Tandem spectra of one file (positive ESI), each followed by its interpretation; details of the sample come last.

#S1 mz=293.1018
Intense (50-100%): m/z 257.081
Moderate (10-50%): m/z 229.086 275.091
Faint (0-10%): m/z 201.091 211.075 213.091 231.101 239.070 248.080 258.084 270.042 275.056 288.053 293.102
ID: Formula C15H16O6, ion [M+H]+. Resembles Altenuene (COc1cc(O)c2c(c1)C1=CC(O)C(O)CC1(C)OC2=O) but not peak for peak; possibly an isomer. Class: Organoheterocyclic compounds / Benzopyrans. Elutes at 2.3 min.
Peak formulas, by exact mass: 201.091: C13H13O2+; 211.075: C14H11O2+; 213.091: C14H13O2+; 229.086: C14H13O3+; 231.101: C14H15O3+; 239.070: C15H11O3+; 257.081: C15H13O4+; 275.091: C15H15O5+; 293.102: C15H17O6+ precursor

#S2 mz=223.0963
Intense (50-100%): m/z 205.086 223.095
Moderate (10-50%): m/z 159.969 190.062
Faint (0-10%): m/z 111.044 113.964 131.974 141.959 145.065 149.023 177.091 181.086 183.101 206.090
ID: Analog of 2,5-dihydroxybenzoic acid (O=C(O)c1cc(O)ccc1O); mass difference +68.0626, +C5H8. 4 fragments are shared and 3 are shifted. That gives C12H14O4 ([M+H]+). The link is tentative. Elutes at 2.2 min.
Peak formulas, by exact mass: 111.044: C6H7O2+; 177.091: C11H13O2+; 205.086: C12H13O3+; 223.095: C12H15O4+ precursor

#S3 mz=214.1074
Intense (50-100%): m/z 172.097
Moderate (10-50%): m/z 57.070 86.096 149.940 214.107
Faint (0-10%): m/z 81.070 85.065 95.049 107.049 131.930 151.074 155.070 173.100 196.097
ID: Composition C10H16NO4+; not identified further. Estimated probability 1.00. Elutes at 2.3 min.
Peak formulas, by exact mass: 57.070: C4H9+; 81.070: C6H9+; 85.065: C5H9O+; 86.096: C5H12N+; 95.049: C6H7O+; 107.049: C7H7O+; 155.070: C8H11O3+; 172.097: C8H14NO3+; 196.097: C10H14NO3+; 214.107: C10H16NO4+ precursor

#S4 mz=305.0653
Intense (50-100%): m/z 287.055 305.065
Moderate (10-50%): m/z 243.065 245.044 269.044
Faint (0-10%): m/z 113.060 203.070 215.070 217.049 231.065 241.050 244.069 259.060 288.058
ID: Composition C15H13O7+; not identified further. Estimated probability 1.00. Elutes at 2.3 min.
Peak formulas, by exact mass: 215.070: C13H11O3+; 231.065: C13H11O4+; 241.050: C14H9O4+; 243.065: C14H11O4+; 245.044: C13H9O5+; 259.060: C14H11O5+; 269.044: C15H9O5+; 287.055: C15H11O6+; 305.065: C15H13O7+ precursor

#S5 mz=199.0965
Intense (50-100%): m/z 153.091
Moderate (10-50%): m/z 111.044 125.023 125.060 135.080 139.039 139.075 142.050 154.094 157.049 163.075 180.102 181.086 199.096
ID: C10H15O4+; most likely C10H14O4 as [M+H]+. No structure assigned. Estimated probability 0.96. Elutes at 2.3 min.
Peak formulas, by exact mass: 111.044: C6H7O2+; 125.023: C6H5O3+; 125.060: C7H9O2+; 135.080: C9H11O+; 139.039: C7H7O3+; 139.075: C8H11O2+; 153.091: C9H13O2+; 157.049: C7H9O4+; 163.075: C10H11O2+; 181.086: C10H13O3+; 199.096: C10H15O4+ precursor

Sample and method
Organism: Alternaria
Acquired on: Q Exactive
Extract: ethyl acetate
Method: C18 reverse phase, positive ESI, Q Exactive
Time: 3 weeks
Material: fungal culture extract
Title: Chemical and Genetic Fungal Diversity
Repository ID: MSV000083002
